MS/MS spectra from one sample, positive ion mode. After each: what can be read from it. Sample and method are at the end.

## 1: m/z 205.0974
m/z 188.071=1.000 (C11H10NO2+ (NH3 lost)),146.060=0.761 (C9H8NO+ (C2H5NO lost)),144.081=0.124 (C10H10N+ (CH3NO2 lost)),159.092=0.082 (C10H11N2+ (CH2O2 lost)),118.065=0.079 (C8H8N+ (C3H5NO2 lost)),170.060=0.048 (C11H8NO+ (H2O + NH3 lost)),132.081=0.046 (C9H10N+ (C2H3NO2 lost)),189.074=0.040,178.050=0.029,147.064=0.021,129.055=0.019,205.097=0.012 (C11H13N2O2+ precursor),142.065=0.011 (C10H8N+ (CH5NO2 lost)).
Call: Putatively Tryptophan (C11H12N2O2, [M+H]+): NC(Cc1c[nH]c2ccccc12)C(=O)O The spectrum does not separate it from O=C(O)CNCc1c[nH]c2ccccc12. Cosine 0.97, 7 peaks. It comes off at 1.2 min.

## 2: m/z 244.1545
m/z 85.029=1.000 (C4H5O2+),185.081=0.302 (C9H13O4+ (C3H9N lost)),244.154=0.282 (C12H22NO4+ precursor),83.049=0.149 (C5H7O+),126.022=0.055,60.081=0.047 (C3H10N+),101.060=0.045 (C5H9O2+),86.032=0.020,144.102=0.019,91.054=0.018,186.084=0.016,84.081=0.015,109.029=0.013,130.050=0.012,55.055=0.011.
Call: The ion is C12H22NO4+. Estimated probability 1.00. It comes off at 1.2 min.

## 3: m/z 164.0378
m/z 122.027=1.000 (C3H8NO2S+ (C2H2O lost)),76.022=0.475 (C2H6NS+ (C3H4O3 lost)),105.001=0.150 (C3H5O2S+ (C2H5NO lost)),118.032=0.081 (C4H8NOS+ (CH2O2 lost)),147.044=0.056,85.029=0.053,86.990=0.052 (C3H3OS+ (C2H7NO2 lost)),58.996=0.049 (C2H3S+),132.044=0.038,135.055=0.022,146.027=0.020 (C5H8NO2S+ (H2O lost)),123.031=0.020,119.049=0.018,124.039=0.017,69.034=0.016,106.037=0.016,91.054=0.015,164.036=0.015,119.060=0.014,136.076=0.013,122.060=0.012,105.034=0.011,61.029=0.011,146.060=0.010,119.086=0.010,137.096=0.010,97.028=0.010.
Call: N-acetyl-l-cysteine, C5H9NO3S, [M+H]+, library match (level 2). SMILES CC(=O)NC(CS)C(=O)O. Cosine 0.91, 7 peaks. It comes off at 1.2 min.

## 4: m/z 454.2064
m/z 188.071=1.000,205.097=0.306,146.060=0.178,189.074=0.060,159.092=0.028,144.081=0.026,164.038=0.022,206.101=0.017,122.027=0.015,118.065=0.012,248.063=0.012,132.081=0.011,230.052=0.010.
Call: No annotation. It comes off at 1.2 min.

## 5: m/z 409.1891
m/z 188.071=1.000 (C11H10NO2+),205.097=0.282 (C11H13N2O2+),146.060=0.175 (C9H8NO+),189.074=0.060,105.034=0.038,234.075=0.038,159.092=0.032,144.081=0.026,233.129=0.025,215.080=0.015,118.065=0.013,206.100=0.013,120.081=0.013,233.094=0.011,180.065=0.010.
Call: The ion is C22H25N4O4+. Class: Indoles and derivatives. Estimated probability 0.99. It comes off at 1.2 min.
Structure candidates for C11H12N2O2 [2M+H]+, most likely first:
  Tryptophan, NC(Cc1c[nH]c2ccccc12)C(=O)O: 0.30
  other: 0.70

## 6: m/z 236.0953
m/z 131.053=1.000 (C6H11OS+),130.050=0.857 (C5H8NO3+),177.058=0.656 (C7H13O3S+ (C2H5NO lost)),105.001=0.377 (C3H5O2S+),55.055=0.241 (C4H7+),84.045=0.235 (C4H6NO+),88.039=0.234 (C3H6NO2+),122.027=0.223 (C3H8NO2S+),115.075=0.207 (C6H11O2+),194.085=0.201 (C7H16NO3S+ (C2H2O lost)),113.042=0.084 (C6H9S+),86.990=0.084 (C3H3OS+),159.048=0.073 (C7H11O2S+ (C2H7NO2 lost)),164.038=0.047 (C5H10NO3S+ (C4H8O lost)),176.074=0.044 (C7H14NO2S+ (C2H4O2 lost)),218.085=0.039,58.995=0.037,76.022=0.034,79.054=0.033,190.090=0.030,236.095=0.029 (C9H18NO4S+ precursor),56.050=0.027,118.032=0.027,87.026=0.027,73.065=0.026,105.037=0.025,162.022=0.024,60.045=0.020,132.056=0.019,178.062=0.019,146.027=0.017,101.042=0.012,112.039=0.011,89.042=0.011,148.079=0.010.
Call: The ion is C9H18NO4S+. Estimated probability 1.00. It comes off at 1.3 min.

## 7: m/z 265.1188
m/z 130.050=1.000 (C5H8NO3+ (*C(CCC(N)=O)C(=O)O)),84.045=0.194 (C4H6NO+),91.054=0.165 (C7H7+ benzyl/tropylium),136.076=0.156 (C8H10NO+ (*NC(=O)Cc1ccccc1)),129.066=0.119 (C5H9N2O2+),147.077=0.108 (C5H11N2O3+ (*NC(CCC(N)=O)C(=O)O)),132.045=0.074,247.087=0.051,83.061=0.041 (C4H7N2+),101.071=0.033 (C4H9N2O+),265.119=0.033 (C13H17N2O4+ precursor),198.051=0.029,131.054=0.027,102.055=0.027 (C4H8NO2+),162.055=0.026,248.091=0.025,120.045=0.023,151.076=0.022,148.061=0.020,129.102=0.019,84.081=0.018,69.070=0.015,134.060=0.014,85.029=0.013,247.109=0.013 (C13H15N2O3+ (H2O lost)),105.034=0.012,177.055=0.011.
Call: C13H16N2O4, seen as [M+H]+. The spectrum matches Phenylacetylglutamine, NC(=O)CCC(NC(=O)Cc1ccccc1)C(=O)O (MSI level 2). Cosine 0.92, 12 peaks. It comes off at 1.3 min.

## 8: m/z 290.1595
m/z 85.029=1.000 (C4H5O2+),290.160=0.832 (C13H24NO6+ precursor),129.055=0.457 (C6H9O3+),101.023=0.339 (C4H5O3+),60.081=0.198 (C3H10N+),185.045=0.120,231.087=0.118 (C10H15O6+ (C3H9N lost)),147.065=0.085 (C6H11O4+),144.102=0.066 (C7H14NO2+),127.039=0.062 (C6H7O3+),122.027=0.037,86.032=0.023,164.038=0.022,85.065=0.020,57.034=0.018,173.967=0.017,130.086=0.017,203.055=0.016,130.058=0.015,105.034=0.012,86.068=0.010.
Call: Level 3: CAR 6:1;O2 | C13H23NO6 | [M+H]+. The places of the oxygens and of any double bond are not determined. It comes off at 1.3 min.

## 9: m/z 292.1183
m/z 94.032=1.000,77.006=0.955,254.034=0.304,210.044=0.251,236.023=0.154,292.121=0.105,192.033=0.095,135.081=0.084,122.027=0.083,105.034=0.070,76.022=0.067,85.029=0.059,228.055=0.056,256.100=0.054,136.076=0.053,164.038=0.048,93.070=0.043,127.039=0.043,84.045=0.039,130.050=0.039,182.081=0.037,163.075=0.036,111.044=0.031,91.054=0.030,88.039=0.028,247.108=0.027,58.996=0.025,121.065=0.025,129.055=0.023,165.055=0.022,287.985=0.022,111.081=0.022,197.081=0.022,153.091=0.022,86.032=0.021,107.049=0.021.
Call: No annotation. It comes off at 1.4 min.

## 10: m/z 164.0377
m/z 122.027=1.000 (C3H8NO2S+ (C2H2O lost)),76.022=0.451 (C2H6NS+ (C3H4O3 lost)),105.001=0.149 (C3H5O2S+ (C2H5NO lost)),118.032=0.083 (C4H8NOS+ (CH2O2 lost)),86.990=0.050 (C3H3OS+ (C2H7NO2 lost)),58.996=0.046 (C2H3S+),132.045=0.033,106.037=0.023,123.031=0.017,146.027=0.015 (C5H8NO2S+ (H2O lost)),105.034=0.012,164.038=0.010 (C5H10NO3S+ precursor).
Call: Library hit: N-acetyl-l-cysteine; C5H9NO3S; [M+H]+; CC(=O)NC(CS)C(=O)O. A positional isomer or stereoisomer could give the same spectrum. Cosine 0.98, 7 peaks. It comes off at 1.4 min.

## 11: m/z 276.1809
m/z 85.029=1.000 (C4H5O2+),276.180=0.735 (C13H26NO5+ precursor),60.081=0.150 (C3H10N+),128.071=0.139 (C6H10NO2+),111.081=0.135 (C7H11O+),103.039=0.131 (C4H7O3+),130.050=0.124 (C5H8NO3+),217.107=0.094 (C10H17O5+ (C3H9N lost)),145.050=0.075 (C6H9O4+),69.070=0.072 (C5H9+),147.077=0.071,129.066=0.065,115.075=0.063 (C6H11O2+),73.065=0.059 (C4H9O+),188.071=0.054,144.102=0.044 (C7H14NO2+),84.045=0.043 (C4H6NO+),254.034=0.039,199.097=0.036,101.071=0.032,210.044=0.031,83.086=0.031,122.027=0.029,163.076=0.028,257.150=0.028,162.113=0.027,97.065=0.027,55.055=0.026,128.107=0.026,236.023=0.024,112.084=0.023,181.086=0.021,83.061=0.021,135.081=0.021,86.032=0.020,81.034=0.018.
Call: Level 3: CAR 6:0;O | C13H25NO5 | [M+H]+. Only the carbons, unsaturation and extra oxygens of the chain are known. It comes off at 1.4 min.

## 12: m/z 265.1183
m/z 130.050=1.000 (C5H8NO3+ (*C(CCC(N)=O)C(=O)O)),84.045=0.203 (C4H6NO+),136.076=0.162 (C8H10NO+ (*NC(=O)Cc1ccccc1)),91.054=0.144 (C7H7+ benzyl/tropylium),129.066=0.133 (C5H9N2O2+),147.077=0.118 (C5H11N2O3+ (*NC(CCC(N)=O)C(=O)O)),83.061=0.045 (C4H7N2+),101.071=0.034 (C4H9N2O+),131.054=0.019,265.118=0.017 (C13H17N2O4+ precursor),102.055=0.016 (C4H8NO2+),248.092=0.015 (C13H14NO4+ (NH3 lost)),247.108=0.014 (C13H15N2O3+ (H2O lost)).
Call: [M+H]+, C13H16N2O4, NC(=O)CCC(NC(=O)Cc1ccccc1)C(=O)O, Phenylacetylglutamine [level 2]. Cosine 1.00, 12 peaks. It comes off at 1.4 min.

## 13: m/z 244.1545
m/z 85.029=1.000 (C4H5O2+),185.081=0.263 (C9H13O4+ (C3H9N lost)),244.155=0.231 (C12H22NO4+ precursor),83.049=0.135 (C5H7O+),60.081=0.049 (C3H10N+),101.060=0.047 (C5H9O2+),130.050=0.031,144.102=0.017,86.032=0.016,55.055=0.011,186.084=0.010.
Call: The ion is C12H22NO4+. Estimated probability 1.00. It comes off at 1.5 min.

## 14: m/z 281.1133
m/z 120.081=1.000 (C8H10N+),166.087=0.455 (C9H12NO2+),235.108=0.404 (C12H15N2O3+ (CH2O2 lost)),70.029=0.263 (C3H4NO+),281.113=0.093 (C13H17N2O5+ precursor),74.024=0.091 (C2H4NO2+),136.062=0.086,130.050=0.071 (C5H8NO3+),88.039=0.069 (C3H6NO2+),200.071=0.067 (C12H10NO2+ (CH7NO3 lost)),162.041=0.053,189.102=0.052 (C11H13N2O+ (C2H4O4 lost)),96.045=0.049 (C5H6NO+),174.091=0.047 (C11H12NO+),105.034=0.041 (C7H5O+),218.082=0.039,130.065=0.033,246.076=0.031,121.084=0.031,148.112=0.030,149.060=0.030,131.049=0.028,175.087=0.028,122.027=0.028,217.098=0.027,84.081=0.026,99.080=0.024,91.054=0.024,263.104=0.024,172.076=0.019,162.022=0.018,236.111=0.018,84.045=0.017,176.107=0.017,122.096=0.017,100.076=0.017.
Call: The ion is C13H17N2O5+. Estimated probability 1.00. It comes off at 1.5 min.

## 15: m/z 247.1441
m/z 85.029=1.000 (C4H5O2+),188.071=0.264 (C11H10NO2+ (C3H9N lost)),60.081=0.219 (C3H10N+),187.097=0.175,146.060=0.114 (C9H8NO+),130.050=0.077,136.076=0.076 (C8H10NO+),84.045=0.071 (C4H6NO+),86.032=0.069,91.054=0.047 (C7H7+),188.097=0.032,57.070=0.030,144.102=0.022,85.065=0.018,144.081=0.017,129.066=0.017,102.055=0.013,247.145=0.012 (C14H19N2O2+ precursor),189.074=0.012.
Call: The ion is C14H19N2O2+. Estimated probability 1.00. It comes off at 1.5 min.

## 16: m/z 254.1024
m/z 136.076=1.000 (C8H10NO+),208.097=0.493 (C11H14NO3+ (CH2O2 lost)),209.096=0.282,105.034=0.192 (C7H5O+),100.076=0.144 (C5H10NO+),236.129=0.103,165.055=0.091 (C9H9O3+ (C3H7NO2 lost)),166.086=0.089 (C9H12NO2+ (C3H4O3 lost)),137.060=0.085 (C8H9O2+),254.101=0.074 (C12H16NO5+ precursor),182.081=0.060 (C9H12NO3+ (C3H4O2 lost)),91.054=0.054 (C7H7+),236.093=0.054 (C12H14NO4+ (H2O lost)),119.049=0.050 (C8H7O+),190.122=0.044,110.071=0.042,123.044=0.042 (C7H7O2+),124.023=0.042,177.055=0.036,123.055=0.035,150.092=0.035,238.109=0.032,207.113=0.032,140.035=0.031,235.109=0.030,156.077=0.029,84.081=0.029,137.079=0.029,219.113=0.028,237.125=0.028,191.118=0.028,107.049=0.027,70.065=0.027,148.112=0.024,218.082=0.023,176.071=0.022.
Call: Likely formula C12H15NO5 ([M+H]+, ion C12H16NO5+). Class: Carboxylic acids and derivatives. Estimated probability 0.96. It comes off at 1.5 min.
Structure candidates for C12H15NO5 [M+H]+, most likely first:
  N-Lactoyl-tyrosine (N-Lac-Tyr), CC(O)C(=O)NC(Cc1ccc(O)cc1)C(=O)O: 0.11
  other: 0.89

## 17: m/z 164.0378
m/z 122.027=1.000 (C3H8NO2S+ (C2H2O lost)),76.022=0.479 (C2H6NS+ (C3H4O3 lost)),105.001=0.152 (C3H5O2S+ (C2H5NO lost)),118.032=0.082 (C4H8NOS+ (CH2O2 lost)),86.990=0.051 (C3H3OS+ (C2H7NO2 lost)),58.996=0.051 (C2H3S+),132.045=0.027,119.061=0.025,106.037=0.021,146.027=0.018 (C5H8NO2S+ (H2O lost)),123.031=0.014,105.034=0.012.
Call: N-acetyl-l-cysteine, C5H9NO3S, [M+H]+, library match (level 2). SMILES CC(=O)NC(CS)C(=O)O. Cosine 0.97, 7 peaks. It comes off at 1.6 min.

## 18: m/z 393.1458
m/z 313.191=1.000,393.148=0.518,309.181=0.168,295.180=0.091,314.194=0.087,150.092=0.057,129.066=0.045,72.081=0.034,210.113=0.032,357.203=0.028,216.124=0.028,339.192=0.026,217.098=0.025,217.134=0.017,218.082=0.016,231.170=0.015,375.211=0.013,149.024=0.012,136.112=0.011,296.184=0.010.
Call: No annotation. It comes off at 1.6 min.

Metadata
Source: Homo sapiens
Instrument: Q Exactive
Study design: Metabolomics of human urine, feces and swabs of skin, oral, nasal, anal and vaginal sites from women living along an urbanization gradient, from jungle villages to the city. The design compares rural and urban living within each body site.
Run details: extract: methanol; material: urine; method: C18 positive ESI, Q Exactive; clinical group: healthy
Project: Amerindians UrbanizationGradient
Tags: feces, urine, skin, urban
